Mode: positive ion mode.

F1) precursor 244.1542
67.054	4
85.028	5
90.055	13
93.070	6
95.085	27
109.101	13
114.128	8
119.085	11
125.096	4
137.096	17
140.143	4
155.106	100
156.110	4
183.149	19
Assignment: The ion is C12H22NO4+. It comes off at 3.9 min.
Peaks:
  155.106: C9H15O2+ (loss of C3H7NO2)
  140.143: C9H18N+ (loss of C3H4O4)
  137.096: C9H13O+ (loss of C3H9NO3)
  119.085: C9H11+ (loss of C3H11NO4)
  114.128: C7H16N+ (loss of C5H6O4)
  109.101: C8H13+ (loss of C4H9NO4)
  95.085: C7H11+ (loss of C5H11NO4)
  93.070: C7H9+ (loss of C5H13NO4)
  90.055: C3H8NO2+ (loss of C9H14O2)
  85.028: C4H5O2+ (loss of C8H17NO2)

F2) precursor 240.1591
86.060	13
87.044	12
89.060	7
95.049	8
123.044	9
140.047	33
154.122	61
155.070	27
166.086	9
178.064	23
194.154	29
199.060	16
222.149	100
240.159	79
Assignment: The ion is C13H22NO3+. It comes off at 3.9 min.
Peaks:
  240.159: C13H22NO3+ (precursor)
  222.149: C13H20NO2+ (loss of H2O)
  194.154: C12H20NO+ (loss of CH2O2)
  166.086: C9H12NO2+ (loss of C4H10O)
  155.070: C8H11O3+ (loss of C5H11N)
  154.122: C9H16NO+ (loss of C4H6O2)
  140.047: C7H8O3+•
  123.044: C7H7O2+ (loss of C6H15NO)
  95.049: C6H7O+ (loss of C7H15NO2)
  87.044: C4H7O2+ (loss of C9H15NO)
  86.060: C4H8NO+ (loss of C9H14O2)

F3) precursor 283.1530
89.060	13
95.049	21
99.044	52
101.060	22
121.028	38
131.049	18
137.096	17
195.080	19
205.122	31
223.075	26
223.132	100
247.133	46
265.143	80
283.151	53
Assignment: No confident match or formula. It comes off at 3.7 min.

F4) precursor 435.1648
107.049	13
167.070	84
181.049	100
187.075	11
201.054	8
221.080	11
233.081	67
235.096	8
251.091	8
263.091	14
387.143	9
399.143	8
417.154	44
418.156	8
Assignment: Likely formula C22H26O9 ([M+H]+, ion C22H27O9+). Likely class: Furanoid lignans. It comes off at 3.7 min.
Candidates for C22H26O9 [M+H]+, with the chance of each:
  Ciwujiatone, COc1cc(C(=O)C2COC(c3cc(OC)c(O)c(OC)c3)C2CO)cc(OC)c1O: 45%
  COc1cc(C2OCC3C2COC3(O)c2cc(OC)c(O)c(OC)c2)cc(OC)c1O (in silico): 3%
  not listed: 52%
Peaks:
  417.154: C22H25O8+ (loss of H2O)
  399.143: C22H23O7+ (loss of 2 H2O)
  387.143: C21H23O7+ (loss of CH4O2)
  263.091: C14H15O5+ (loss of C8H12O4)
  251.091: C13H15O5+ (loss of C9H12O4)
  235.096: C13H15O4+
  233.081: C13H13O4+
  221.080: C12H13O4+
  201.054: C12H9O3+
  187.075: C12H11O2+
  181.049: C9H9O4+
  167.070: C9H11O3+
  107.049: C7H7O+

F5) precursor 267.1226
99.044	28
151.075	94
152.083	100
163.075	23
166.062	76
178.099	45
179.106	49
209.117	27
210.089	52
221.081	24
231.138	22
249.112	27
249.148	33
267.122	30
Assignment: The ion is C14H19O5+. It comes off at 3.8 min.
Peaks:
  267.122: C14H19O5+ (precursor)
  249.112: C14H17O4+ (loss of H2O)
  221.081: C12H13O4+ (loss of C2H6O)
  210.089: C11H14O4+•
  209.117: C12H17O3+ (loss of C2H2O2)
  179.106: C11H15O2+ (loss of C3H4O3)
  178.099: C11H14O2+•
  166.062: C9H10O3+•
  163.075: C10H11O2+ (loss of C4H8O3)
  152.083: C9H12O2+•
  151.075: C9H11O2+ (loss of C5H8O3)
  99.044: C5H7O2+ (loss of C9H12O3)

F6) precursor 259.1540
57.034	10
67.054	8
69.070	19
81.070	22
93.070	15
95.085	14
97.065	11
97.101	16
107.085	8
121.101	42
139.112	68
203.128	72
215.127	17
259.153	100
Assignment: Best ion formula, uncertain: C13H23O5+. It comes off at 3.8 min.
Candidates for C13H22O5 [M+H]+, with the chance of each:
  10-(oxiran-2-ylmethoxy)-10-oxodecanoic acid, O=C(O)CCCCCCCCC(=O)OCC1CO1: 25%
  not listed: 75%
Peaks:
  259.153: C13H23O5+ (precursor)
  215.127: C11H19O4+ (loss of C2H4O)
  203.128: C10H19O4+ (loss of C3H4O)
  139.112: C9H15O+ (loss of C4H8O4)
  121.101: C9H13+ (loss of C4H10O5)
  107.085: C8H11+ (loss of C5H12O5)
  97.101: C7H13+ (loss of C6H10O5)
  97.065: C6H9O+ (loss of C7H14O4)
  95.085: C7H11+ (loss of C6H12O5)
  93.070: C7H9+ (loss of C6H14O5)
  81.070: C6H9+ (loss of C7H14O5)
  69.070: C5H9+ (loss of C8H14O5)
  67.054: C5H7+ (loss of C8H16O5)
  57.034: C3H5O+

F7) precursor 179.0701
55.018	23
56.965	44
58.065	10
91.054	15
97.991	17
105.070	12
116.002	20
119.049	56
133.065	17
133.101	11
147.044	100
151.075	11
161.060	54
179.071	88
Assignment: C10H10O3, [M+H]+: Coniferyl aldehyde or an isomer (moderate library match). COc1cc(C=CC=O)ccc1O. Belongs to Phenols. It comes off at 4.0 min.
Peaks:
  179.071: C10H11O3+ (precursor)
  161.060: C10H9O2+ (loss of H2O)
  151.075: C9H11O2+ (loss of CO)
  147.044: C9H7O2+ (loss of CH4O)
  133.065: C9H9O+ (loss of CH2O2)
  119.049: C8H7O+ (loss of C2H4O2)
  105.070: C8H9+ (loss of C2H2O3)
  91.054: C7H7+ (loss of C3H4O3)
  55.018: C3H3O+ (loss of C7H8O2)

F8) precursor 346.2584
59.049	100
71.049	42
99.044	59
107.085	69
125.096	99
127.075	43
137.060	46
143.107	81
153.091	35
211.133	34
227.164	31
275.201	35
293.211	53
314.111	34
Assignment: Likely formula C18H32O5 ([M+NH4]+, ion C18H36NO5+). It comes off at 3.8 min.
Peaks:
  293.211: C18H29O3+ (loss of 2 H2O + NH3)
  275.201: C18H27O2+ (loss of H9NO3)
  227.164: C13H23O3+ (loss of C5H13NO2)
  153.091: C9H13O2+ (loss of C9H23NO3)
  143.107: C8H15O2+
  137.060: C8H9O2+
  127.075: C7H11O2+
  125.096: C8H13O+
  107.085: C8H11+
  99.044: C5H7O2+
  71.049: C4H7O+
  59.049: C3H7O+

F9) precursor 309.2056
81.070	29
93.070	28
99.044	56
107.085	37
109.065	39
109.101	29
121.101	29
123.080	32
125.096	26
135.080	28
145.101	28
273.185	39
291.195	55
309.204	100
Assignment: The ion is C18H29O4+. It comes off at 4.0 min.
Peaks:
  309.204: C18H29O4+ (precursor)
  291.195: C18H27O3+ (loss of H2O)
  273.185: C18H25O2+ (loss of 2 H2O)
  145.101: C11H13+ (loss of C7H16O4)
  135.080: C9H11O+ (loss of C9H18O3)
  125.096: C8H13O+ (loss of C10H16O3)
  123.080: C8H11O+ (loss of C10H18O3)
  121.101: C9H13+ (loss of C9H16O4)
  109.101: C8H13+
  109.065: C7H9O+
  107.085: C8H11+
  99.044: C5H7O2+
  93.070: C7H9+
  81.070: C6H9+

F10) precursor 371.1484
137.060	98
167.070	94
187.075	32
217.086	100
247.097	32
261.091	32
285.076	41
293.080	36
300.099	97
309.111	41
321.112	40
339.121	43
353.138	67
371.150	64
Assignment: The ion is C21H23O6+. It comes off at 4.1 min.
Peaks:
  371.150: C21H23O6+ (precursor)
  353.138: C21H21O5+ (loss of H2O)
  339.121: C20H19O5+ (loss of CH4O)
  321.112: C20H17O4+ (loss of CH6O2)
  309.111: C19H17O4+ (loss of C2H6O2)
  300.099: C17H16O5+•
  293.080: C18H13O4+ (loss of C3H10O2)
  285.076: C16H13O5+ (loss of C5H10O)
  261.091: C18H13O2+ (loss of C3H10O4)
  247.097: C14H15O4+ (loss of C7H8O2)
  217.086: C13H13O3+ (loss of C8H10O3)
  187.075: C12H11O2+ (loss of C9H12O4)
  167.070: C9H11O3+
  137.060: C8H9O2+

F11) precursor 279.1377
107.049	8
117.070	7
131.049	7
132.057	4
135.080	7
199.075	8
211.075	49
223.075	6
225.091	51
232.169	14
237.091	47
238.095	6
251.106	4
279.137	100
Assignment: The ion is C19H19O2+. It comes off at 3.8 min.
Peaks:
  279.137: C19H19O2+ (precursor)
  251.106: C17H15O2+ (loss of C2H4)
  237.091: C16H13O2+ (loss of C3H6)
  225.091: C15H13O2+ (loss of C4H6)
  223.075: C15H11O2+ (loss of C4H8)
  211.075: C14H11O2+ (loss of C5H8)
  199.075: C13H11O2+ (loss of C6H8)
  135.080: C9H11O+ (loss of C10H8O)
  131.049: C9H7O+ (loss of C10H12O)
  117.070: C9H9+ (loss of C10H10O2)
  107.049: C7H7O+ (loss of C12H12O)

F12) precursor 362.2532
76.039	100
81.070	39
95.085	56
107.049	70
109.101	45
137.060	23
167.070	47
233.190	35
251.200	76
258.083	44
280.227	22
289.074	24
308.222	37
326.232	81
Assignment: Likely formula C18H35NO6 ([M+H]+, ion C18H36NO6+). Likely class: Carboxylic acids and derivatives. It comes off at 3.7 min.
Candidates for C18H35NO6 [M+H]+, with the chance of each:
  O=C(O)CNC(=O)CCCCCCCC(O)C(O)CCCCCCO (in silico): 16%
  not listed: 84%
Peaks:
  326.232: C18H32NO4+ (loss of 2 H2O)
  308.222: C18H30NO3+ (loss of 3 H2O)
  280.227: C17H30NO2+ (loss of CH6O4)
  251.200: C16H27O2+ (loss of C2H9NO4)
  233.190: C16H25O+ (loss of C2H11NO5)
  167.070: C9H11O3+ (loss of C9H25NO3)
  137.060: C8H9O2+
  109.101: C8H13+
  107.049: C7H7O+
  95.085: C7H11+
  81.070: C6H9+
  76.039: C2H6NO2+

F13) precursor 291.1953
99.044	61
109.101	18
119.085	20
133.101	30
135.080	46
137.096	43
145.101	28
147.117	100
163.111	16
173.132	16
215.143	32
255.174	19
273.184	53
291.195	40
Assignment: The ion is C18H27O3+. It comes off at 4.0 min.
Peaks:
  291.195: C18H27O3+ (precursor)
  273.184: C18H25O2+ (loss of H2O)
  255.174: C18H23O+ (loss of 2 H2O)
  215.143: C15H19O+ (loss of C3H8O2)
  173.132: C13H17+ (loss of C5H10O3)
  163.111: C11H15O+ (loss of C7H12O2)
  147.117: C11H15+ (loss of C7H12O3)
  145.101: C11H13+ (loss of C7H14O3)
  137.096: C9H13O+ (loss of C9H14O2)
  135.080: C9H11O+ (loss of C9H16O2)
  133.101: C10H13+ (loss of C8H14O3)
  119.085: C9H11+ (loss of C9H16O3)
  109.101: C8H13+ (loss of C10H14O3)
  99.044: C5H7O2+ (loss of C13H20O)

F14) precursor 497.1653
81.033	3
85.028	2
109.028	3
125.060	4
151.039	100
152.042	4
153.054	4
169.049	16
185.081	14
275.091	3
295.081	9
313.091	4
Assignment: The ion is C23H29O12+. Likely class: Tannins. It comes off at 3.7 min.
Peaks:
  313.091: C14H17O8+ (loss of C9H12O4)
  295.081: C14H15O7+
  185.081: C9H13O4+
  169.049: C8H9O4+
  151.039: C8H7O3+

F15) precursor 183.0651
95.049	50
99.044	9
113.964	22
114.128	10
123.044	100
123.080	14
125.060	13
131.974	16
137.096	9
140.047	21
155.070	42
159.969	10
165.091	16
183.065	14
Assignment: Likely formula C9H10O4 ([M+H]+, ion C9H11O4+). It comes off at 3.8 min.
Candidates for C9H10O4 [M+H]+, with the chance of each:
  Syringaldehyde, COc1cc(C=O)cc(OC)c1O: 28%
  5-hydroxy-2,4-dimethoxybenzaldehyde, COc1cc(OC)c(C=O)cc1O: 3%
  4-hydroxy-2,5-dimethoxybenzaldehyde, COc1cc(C=O)c(OC)cc1O: 3%
  not listed: 66%
Peaks:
  183.065: C9H11O4+ (precursor)
  155.070: C8H11O3+ (loss of CO)
  140.047: C7H8O3+•
  125.060: C7H9O2+ (loss of C2H2O2)
  123.044: C7H7O2+ (loss of C2H4O2)
  99.044: C5H7O2+ (loss of C4H4O2)
  95.049: C6H7O+ (loss of C3H4O3)

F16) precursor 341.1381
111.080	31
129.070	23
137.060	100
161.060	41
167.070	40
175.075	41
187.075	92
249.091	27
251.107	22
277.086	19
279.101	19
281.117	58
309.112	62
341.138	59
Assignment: The ion is C20H21O5+. It comes off at 3.8 min.
Peaks:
  341.138: C20H21O5+ (precursor)
  309.112: C19H17O4+ (loss of CH4O)
  281.117: C18H17O3+ (loss of C2H4O2)
  279.101: C18H15O3+ (loss of C2H6O2)
  277.086: C18H13O3+ (loss of C2H8O2)
  251.107: C17H15O2+ (loss of C3H6O3)
  249.091: C17H13O2+ (loss of C3H8O3)
  187.075: C12H11O2+ (loss of C8H10O3)
  175.075: C11H11O2+ (loss of C9H10O3)
  167.070: C9H11O3+ (loss of C11H10O2)
  161.060: C10H9O2+ (loss of C10H12O3)
  137.060: C8H9O2+
  129.070: C10H9+
  111.080: C7H11O+

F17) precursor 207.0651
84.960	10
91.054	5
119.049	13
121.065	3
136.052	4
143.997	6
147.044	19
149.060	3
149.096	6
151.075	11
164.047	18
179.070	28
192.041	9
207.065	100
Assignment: The ion is C11H11O4+. It comes off at 3.9 min.
Peaks:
  207.065: C11H11O4+ (precursor)
  192.041: C10H8O4+•
  179.070: C10H11O3+ (loss of CO)
  164.047: C9H8O3+•
  151.075: C9H11O2+ (loss of C2O2)
  149.060: C9H9O2+ (loss of C2H2O2)
  147.044: C9H7O2+ (loss of C2H4O2)
  136.052: C8H8O2+•
  121.065: C8H9O+ (loss of C3H2O3)
  119.049: C8H7O+ (loss of C3H4O3)
  91.054: C7H7+ (loss of C4H4O4)

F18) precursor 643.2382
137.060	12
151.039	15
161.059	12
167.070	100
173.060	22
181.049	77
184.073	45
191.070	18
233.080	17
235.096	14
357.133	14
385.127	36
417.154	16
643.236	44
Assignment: Formula C33H38O13, ion [M+H]+. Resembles HDPP-syringaresinol (COc1cc(C(=O)C(CO)Oc2c(OC)cc(C3OCC4C(c5cc(OC)c(O)c(OC)c5)OCC34)cc2OC)cc(OC)c1O) but not peak for peak; possibly an isomer. It comes off at 4.0 min.
Peaks:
  643.236: C33H39O13+ (precursor)
  417.154: C22H25O8+
  385.127: C21H21O7+
  357.133: C20H21O6+
  235.096: C13H15O4+
  233.080: C13H13O4+
  191.070: C11H11O3+
  181.049: C9H9O4+
  173.060: C11H9O2+
  167.070: C9H11O3+
  161.059: C10H9O2+
  151.039: C8H7O3+
  137.060: C8H9O2+

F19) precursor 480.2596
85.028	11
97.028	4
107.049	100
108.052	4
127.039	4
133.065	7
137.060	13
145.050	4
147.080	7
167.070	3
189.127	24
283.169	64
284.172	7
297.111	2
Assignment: [M+NH4]+ of 2-[1,7-bis(4-hydroxyphenyl)heptan-3-yloxy]-6-(hydroxymethyl)oxane-3,4,5-triol (C25H34O8); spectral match. OCC1OC(OC(CCCCc2ccc(O)cc2)CCc2ccc(O)cc2)C(O)C(O)C1O A positional isomer or stereoisomer could give the same spectrum. Belongs to Phenylpropanoids and polyketides > Diarylheptanoids. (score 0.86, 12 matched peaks). It comes off at 4.1 min.
Peaks:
  283.169: C19H23O2+ (loss of C6H15NO6)
  189.127: C13H17O+
  147.080: C10H11O+
  145.050: C6H9O4+
  133.065: C9H9O+
  127.039: C6H7O3+
  107.049: C7H7O+
  97.028: C5H5O2+
  85.028: C4H5O2+

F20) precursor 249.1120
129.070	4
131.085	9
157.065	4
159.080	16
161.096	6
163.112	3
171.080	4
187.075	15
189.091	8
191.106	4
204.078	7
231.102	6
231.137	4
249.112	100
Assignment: The ion is C14H17O4+. It comes off at 3.7 min.
Peaks:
  249.112: C14H17O4+ (precursor)
  231.102: C14H15O3+ (loss of H2O)
  204.078: C12H12O3+•
  191.106: C12H15O2+ (loss of C2H2O2)
  189.091: C12H13O2+ (loss of C2H4O2)
  187.075: C12H11O2+ (loss of C2H6O2)
  171.080: C12H11O+ (loss of C2H6O3)
  163.112: C11H15O+ (loss of C3H2O3)
  161.096: C11H13O+ (loss of C3H4O3)
  159.080: C11H11O+ (loss of C3H6O3)
  157.065: C11H9O+ (loss of C3H8O3)
  131.085: C10H11+ (loss of C4H6O4)
  129.070: C10H9+ (loss of C4H8O4)

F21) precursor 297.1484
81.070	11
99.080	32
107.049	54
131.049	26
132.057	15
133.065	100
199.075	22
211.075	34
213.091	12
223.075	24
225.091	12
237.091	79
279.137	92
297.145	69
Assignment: Unassigned. It comes off at 3.7 min.

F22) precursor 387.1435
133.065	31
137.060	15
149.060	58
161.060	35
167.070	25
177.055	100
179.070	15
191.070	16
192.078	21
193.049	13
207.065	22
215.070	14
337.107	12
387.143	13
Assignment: The ion is C21H23O7+. It comes off at 3.8 min.
Peaks:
  387.143: C21H23O7+ (precursor)
  337.107: C20H17O5+ (loss of CH6O2)
  215.070: C13H11O3+ (loss of C8H12O4)
  207.065: C11H11O4+ (loss of C10H12O3)
  193.049: C10H9O4+ (loss of C11H14O3)
  192.078: C11H12O3+•
  191.070: C11H11O3+ (loss of C10H12O4)
  179.070: C10H11O3+
  177.055: C10H9O3+
  167.070: C9H11O3+
  161.060: C10H9O2+
  149.060: C9H9O2+
  137.060: C8H9O2+
  133.065: C9H9O+

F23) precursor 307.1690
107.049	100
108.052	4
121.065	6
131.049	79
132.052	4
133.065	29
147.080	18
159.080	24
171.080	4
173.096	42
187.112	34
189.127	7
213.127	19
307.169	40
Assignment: The ion is C21H23O2+. It comes off at 4.0 min.
Peaks:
  307.169: C21H23O2+ (precursor)
  213.127: C15H17O+ (loss of C6H6O)
  189.127: C13H17O+ (loss of C8H6O)
  187.112: C13H15O+ (loss of C8H8O)
  173.096: C12H13O+ (loss of C9H10O)
  159.080: C11H11O+ (loss of C10H12O)
  147.080: C10H11O+ (loss of C11H12O)
  133.065: C9H9O+ (loss of C12H14O)
  131.049: C9H7O+ (loss of C12H16O)
  121.065: C8H9O+ (loss of C13H14O)
  107.049: C7H7O+

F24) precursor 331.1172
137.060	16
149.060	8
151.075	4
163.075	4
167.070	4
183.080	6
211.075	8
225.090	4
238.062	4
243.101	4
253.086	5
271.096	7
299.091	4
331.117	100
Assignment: Likely formula C18H18O6 ([M+H]+, ion C18H19O6+). It comes off at 3.6 min.
Peaks:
  331.117: C18H19O6+ (precursor)
  299.091: C17H15O5+ (loss of CH4O)
  271.096: C16H15O4+ (loss of C2H4O2)
  253.086: C16H13O3+ (loss of C2H6O3)
  243.101: C15H15O3+ (loss of C3H4O3)
  238.062: C15H10O3+•
  225.090: C15H13O2+ (loss of C3H6O4)
  211.075: C14H11O2+ (loss of C4H8O4)
  183.080: C13H11O+ (loss of C5H8O5)
  167.070: C9H11O3+ (loss of C9H8O3)
  163.075: C10H11O2+ (loss of C8H8O4)
  151.075: C9H11O2+ (loss of C9H8O4)
  149.060: C9H9O2+ (loss of C9H10O4)
  137.060: C8H9O2+ (loss of C10H10O4)

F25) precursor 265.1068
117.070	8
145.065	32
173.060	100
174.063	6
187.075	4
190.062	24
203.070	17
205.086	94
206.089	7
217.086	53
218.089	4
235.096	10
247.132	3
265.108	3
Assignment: The ion is C14H17O5+. It comes off at 4.1 min.
Peaks:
  265.108: C14H17O5+ (precursor)
  235.096: C13H15O4+ (loss of CH2O)
  217.086: C13H13O3+ (loss of CH4O2)
  205.086: C12H13O3+ (loss of C2H4O2)
  203.070: C12H11O3+ (loss of C2H6O2)
  190.062: C11H10O3+•
  173.060: C11H9O2+ (loss of C3H8O3)
  145.065: C10H9O+ (loss of C4H8O4)
  117.070: C9H9+ (loss of C5H8O5)

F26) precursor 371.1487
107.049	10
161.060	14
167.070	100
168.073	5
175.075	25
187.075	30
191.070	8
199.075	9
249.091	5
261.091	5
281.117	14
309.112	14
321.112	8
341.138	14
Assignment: Best ion formula, uncertain: C21H23O6+. It comes off at 3.8 min.
Peaks:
  341.138: C20H21O5+ (loss of CH2O)
  321.112: C20H17O4+ (loss of CH6O2)
  309.112: C19H17O4+ (loss of C2H6O2)
  281.117: C18H17O3+ (loss of C3H6O3)
  261.091: C18H13O2+ (loss of C3H10O4)
  249.091: C17H13O2+ (loss of C4H10O4)
  199.075: C13H11O2+ (loss of C8H12O4)
  191.070: C11H11O3+ (loss of C10H12O3)
  187.075: C12H11O2+ (loss of C9H12O4)
  175.075: C11H11O2+ (loss of C10H12O4)
  167.070: C9H11O3+
  161.060: C10H9O2+
  107.049: C7H7O+

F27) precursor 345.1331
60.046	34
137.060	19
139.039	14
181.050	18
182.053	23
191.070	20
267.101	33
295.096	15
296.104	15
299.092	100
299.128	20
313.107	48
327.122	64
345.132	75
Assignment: Likely formula C19H20O6 ([M+H]+, ion C19H21O6+). It comes off at 4.0 min.
Peaks:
  345.132: C19H21O6+ (precursor)
  327.122: C19H19O5+ (loss of H2O)
  313.107: C18H17O5+ (loss of CH4O)
  299.128: C18H19O4+ (loss of CH2O2)
  299.092: C17H15O5+ (loss of C2H6O)
  296.104: C18H16O4+•
  295.096: C18H15O4+ (loss of CH6O2)
  267.101: C17H15O3+ (loss of C2H6O3)
  191.070: C11H11O3+ (loss of C8H10O3)
  181.050: C9H9O4+ (loss of C10H12O2)
  139.039: C7H7O3+
  137.060: C8H9O2+

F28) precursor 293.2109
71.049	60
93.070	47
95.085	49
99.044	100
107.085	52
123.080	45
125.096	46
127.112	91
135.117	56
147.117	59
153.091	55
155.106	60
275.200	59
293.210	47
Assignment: The ion is C18H29O3+. It comes off at 3.8 min.
Peaks:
  293.210: C18H29O3+ (precursor)
  275.200: C18H27O2+ (loss of H2O)
  155.106: C9H15O2+ (loss of C9H14O)
  153.091: C9H13O2+ (loss of C9H16O)
  147.117: C11H15+ (loss of C7H14O3)
  135.117: C10H15+ (loss of C8H14O3)
  127.112: C8H15O+ (loss of C10H14O2)
  125.096: C8H13O+ (loss of C10H16O2)
  123.080: C8H11O+ (loss of C10H18O2)
  107.085: C8H11+ (loss of C10H18O3)
  99.044: C5H7O2+ (loss of C13H22O)
  95.085: C7H11+ (loss of C11H18O3)
  93.070: C7H9+
  71.049: C4H7O+

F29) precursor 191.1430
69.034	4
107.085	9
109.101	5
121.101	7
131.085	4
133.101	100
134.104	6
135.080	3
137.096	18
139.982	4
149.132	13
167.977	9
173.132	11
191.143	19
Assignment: The ion is C13H19O+. It comes off at 4.0 min.
Peaks:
  191.143: C13H19O+ (precursor)
  173.132: C13H17+ (loss of H2O)
  149.132: C11H17+ (loss of C2H2O)
  137.096: C9H13O+ (loss of C4H6)
  133.101: C10H13+ (loss of C3H6O)
  131.085: C10H11+ (loss of C3H8O)
  121.101: C9H13+ (loss of C4H6O)
  109.101: C8H13+ (loss of C5H6O)
  107.085: C8H11+ (loss of C5H8O)
  69.034: C4H5O+ (loss of C9H14)

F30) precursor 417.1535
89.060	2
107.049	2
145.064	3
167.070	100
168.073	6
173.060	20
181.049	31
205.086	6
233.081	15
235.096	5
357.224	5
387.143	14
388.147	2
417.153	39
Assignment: The ion is C22H25O8+. Likely class: Furanoid lignans. It comes off at 3.7 min.
Peaks:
  417.153: C22H25O8+ (precursor)
  387.143: C21H23O7+ (loss of CH2O)
  235.096: C13H15O4+ (loss of C9H10O4)
  233.081: C13H13O4+ (loss of C9H12O4)
  205.086: C12H13O3+
  181.049: C9H9O4+
  173.060: C11H9O2+
  167.070: C9H11O3+

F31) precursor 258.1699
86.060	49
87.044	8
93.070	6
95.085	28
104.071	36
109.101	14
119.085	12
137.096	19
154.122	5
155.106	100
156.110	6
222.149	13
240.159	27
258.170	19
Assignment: Likely formula C13H23NO4 ([M+H]+, ion C13H24NO4+). It comes off at 3.9 min.
Peaks:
  258.170: C13H24NO4+ (precursor)
  240.159: C13H22NO3+ (loss of H2O)
  222.149: C13H20NO2+ (loss of 2 H2O)
  155.106: C9H15O2+ (loss of C4H9NO2)
  154.122: C9H16NO+ (loss of C4H8O3)
  137.096: C9H13O+ (loss of C4H11NO3)
  119.085: C9H11+ (loss of C4H13NO4)
  109.101: C8H13+ (loss of C5H11NO4)
  104.071: C4H10NO2+ (loss of C9H14O2)
  95.085: C7H11+ (loss of C6H13NO4)
  93.070: C7H9+ (loss of C6H15NO4)
  87.044: C4H7O2+ (loss of C9H17NO2)
  86.060: C4H8NO+ (loss of C9H16O3)

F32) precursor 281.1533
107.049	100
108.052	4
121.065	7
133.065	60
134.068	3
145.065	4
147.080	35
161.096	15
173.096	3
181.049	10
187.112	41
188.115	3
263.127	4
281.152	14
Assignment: The ion is C19H21O2+. It comes off at 3.9 min.
Peaks:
  281.152: C19H21O2+ (precursor)
  187.112: C13H15O+ (loss of C6H6O)
  161.096: C11H13O+ (loss of C8H8O)
  147.080: C10H11O+ (loss of C9H10O)
  145.065: C10H9O+ (loss of C9H12O)
  133.065: C9H9O+ (loss of C10H12O)
  121.065: C8H9O+ (loss of C11H12O)
  107.049: C7H7O+ (loss of C12H14O)

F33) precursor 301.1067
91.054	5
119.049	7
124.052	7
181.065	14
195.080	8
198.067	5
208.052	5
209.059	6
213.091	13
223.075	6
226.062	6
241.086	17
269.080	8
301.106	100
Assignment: The ion is C17H17O5+. It comes off at 4.1 min.
Peaks:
  301.106: C17H17O5+ (precursor)
  269.080: C16H13O4+ (loss of CH4O)
  241.086: C15H13O3+ (loss of C2H4O2)
  226.062: C14H10O3+•
  223.075: C15H11O2+ (loss of C2H6O3)
  213.091: C14H13O2+ (loss of C3H4O3)
  209.059: C14H9O2+ (loss of C3H8O3)
  208.052: C14H8O2+•
  198.067: C13H10O2+•
  195.080: C14H11O+ (loss of C3H6O4)
  181.065: C13H9O+ (loss of C4H8O4)
  124.052: C7H8O2+•
  119.049: C8H7O+ (loss of C9H10O4)
  91.054: C7H7+

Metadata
Source given for the study: built environment
MS platform: Q Exactive
Preparation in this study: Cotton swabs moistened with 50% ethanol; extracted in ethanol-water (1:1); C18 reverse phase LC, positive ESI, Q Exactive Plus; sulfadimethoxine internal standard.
Material: metal surface swab
Extract: 50% ethanol
Surface location: MensRestroom_DoorHandle
Method: C18 positive ESI Q Exactive Plus
Setting: office building
Project: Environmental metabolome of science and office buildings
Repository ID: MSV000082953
